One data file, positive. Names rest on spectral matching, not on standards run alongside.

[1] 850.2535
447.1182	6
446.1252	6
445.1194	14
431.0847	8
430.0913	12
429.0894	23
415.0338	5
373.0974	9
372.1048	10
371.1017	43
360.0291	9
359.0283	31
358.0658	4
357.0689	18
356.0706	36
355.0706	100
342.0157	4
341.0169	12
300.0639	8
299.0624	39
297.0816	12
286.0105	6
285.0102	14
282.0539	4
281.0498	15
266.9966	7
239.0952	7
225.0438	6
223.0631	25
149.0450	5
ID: No confident match or formula. Elutes at 634 s.

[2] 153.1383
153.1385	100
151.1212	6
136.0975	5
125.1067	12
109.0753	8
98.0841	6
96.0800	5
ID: Composition C9H17N2+; not identified further. Likely class: Azepanes. Estimated probability 0.97. Elutes at 728 s.
Peak formulas, by exact mass: m/z 153.1385 precursor; m/z 125.1067 C7H13N2+ (loss of C2H4); m/z 109.0753 C6H9N2+ (loss of C3H8); m/z 96.0800 C6H10N+ (loss of C3H7N)

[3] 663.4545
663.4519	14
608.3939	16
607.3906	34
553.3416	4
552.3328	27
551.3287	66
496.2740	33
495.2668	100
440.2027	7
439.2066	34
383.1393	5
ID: [M+H]+ of Tris(2,4-di-tert-butylphenyl)phosphate (C42H63O4P); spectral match. CC(C)(C)c1ccc(OP(=O)(Oc2ccc(C(C)(C)C)cc2C(C)(C)C)Oc2ccc(C(C)(C)C)cc2C(C)(C)C)c(C(C)(C)C)c1. Elutes at 687 s.
Peak formulas, by exact mass: m/z 663.4519 precursor; m/z 607.3906 C38H56O4P+ (loss of C4H8); m/z 551.3287 C34H48O4P+; m/z 496.2740 C30H41O4P+•; m/z 495.2668 C30H40O4P+; m/z 383.1393 C22H24O4P+

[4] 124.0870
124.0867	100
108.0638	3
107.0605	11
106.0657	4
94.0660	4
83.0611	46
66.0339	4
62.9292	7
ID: Composition C6H10N3+; not identified further. Possibly formed in the source. Estimated probability 1.00. Elutes at 733 s.
Peak formulas, by exact mass: m/z 124.0867 precursor; m/z 107.0605 C6H7N2+ (loss of NH3); m/z 83.0611 C4H7N2+ (loss of C2H3N); m/z 66.0339 C4H4N+ (loss of C2H6N2)

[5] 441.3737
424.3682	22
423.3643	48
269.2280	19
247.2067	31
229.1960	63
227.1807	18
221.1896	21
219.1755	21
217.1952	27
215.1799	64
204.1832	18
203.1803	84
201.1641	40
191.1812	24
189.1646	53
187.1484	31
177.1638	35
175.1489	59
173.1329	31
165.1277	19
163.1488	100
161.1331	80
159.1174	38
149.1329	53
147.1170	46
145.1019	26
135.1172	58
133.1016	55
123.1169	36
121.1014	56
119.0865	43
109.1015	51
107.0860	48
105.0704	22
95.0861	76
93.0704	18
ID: Putatively Soyaspongenol C (C30H48O2, [M+H]+): CC1(C)C=CC2(C)CCC3(C)C(=CCC4C5(C)CCC(O)C(C)(CO)C5CCC43C)C2C1. Elutes at 455 s.
Peak formulas, by exact mass: m/z 247.2067 C17H27O+; m/z 229.1960 C17H25+; m/z 221.1896 C15H25O+; m/z 217.1952 C16H25+; m/z 215.1799 C16H23+; m/z 203.1803 C15H23+; m/z 201.1641 C15H21+; m/z 189.1646 C14H21+; m/z 187.1484 C14H19+; m/z 177.1638 C13H21+; m/z 175.1489 C13H19+; m/z 173.1329 C13H17+; m/z 163.1488 C12H19+; m/z 161.1331 C12H17+; m/z 159.1174 C12H15+; m/z 149.1329 C11H17+; m/z 147.1170 C11H15+; m/z 145.1019 C11H13+; m/z 135.1172 C10H15+; m/z 133.1016 C10H13+; m/z 123.1169 C9H15+; m/z 121.1014 C9H13+; m/z 119.0865 C9H11+; m/z 109.1015 C8H13+; m/z 107.0860 C8H11+; m/z 105.0704 C8H9+; m/z 95.0861 C7H11+; m/z 93.0704 C7H9+

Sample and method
Sample origin: Acinonyx jubatus
MS platform: maXis
Preparation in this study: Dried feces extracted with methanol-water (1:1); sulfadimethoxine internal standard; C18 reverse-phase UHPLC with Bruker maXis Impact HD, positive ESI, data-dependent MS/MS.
Health: unhealthy
Time: Day 15
Material: feces
Method: C18 positive ESI maXis
Data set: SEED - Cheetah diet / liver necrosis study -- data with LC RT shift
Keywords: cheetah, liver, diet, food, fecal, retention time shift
